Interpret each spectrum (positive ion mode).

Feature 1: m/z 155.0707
137.059:999[C8H9O2+ loss of H2O] 155.071:864[C8H11O3+ precursor] 111.043:533[C6H7O2+ loss of C2H4O] 95.048:445[C6H7O+ loss of C2H4O2] 81.069:401[C6H9+ loss of C2H2O3] 109.064:333[C7H9O+ loss of CH2O2] 140.048:159 91.050:138 94.062:130 95.084:130 97.060:130 127.074:122 113.059:117[C6H9O2+ loss of C2H2O] 113.964:114 113.023:104[C5H5O3+ loss of C3H6] 96.061:94 128.145:86 83.047:83 87.081:83 85.028:75[C4H5O2+ loss of C4H6O] 142.056:75 99.079:73 126.103:73 112.067:70 137.095:70 85.063:68 109.102:65 98.025:62
Identity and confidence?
The ion is C8H11O3+. May be an in-source fragment. Estimated probability 0.90. Elutes at 1.2 min.

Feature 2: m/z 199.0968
181.086:999[C10H13O3+ loss of H2O] 199.096:569[C10H15O4+ precursor] 95.049:418[C6H7O+] 135.081:297 163.073:239 93.069:154[C7H9+] 167.032:112 97.066:109 153.125:106 166.088:106 182.155:100 138.061:97 163.105:97 164.085:97 181.128:97 189.108:97 197.113:88 144.046:85 141.003:82 179.056:82 121.063:76 152.056:76 123.099:73 139.072:73 176.036:73 108.041:70 177.084:70 102.943:67
Annotation?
The ion is C10H15O4+. Estimated probability 0.91. Elutes at 1.8 min.

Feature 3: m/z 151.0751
123.080:999[C8H11O+ loss of CO] 151.075:724[C9H11O2+ precursor] 133.064:90[C9H9O+ loss of H2O] 79.055:76 95.081:73 81.071:59 85.024:49 140.032:40 107.085:38 112.028:38 80.025:36 100.987:36 89.059:35 110.036:32 135.076:32 105.068:30
What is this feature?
The ion is C9H11O2+. Estimated probability 0.99. Elutes at 1.9 min.
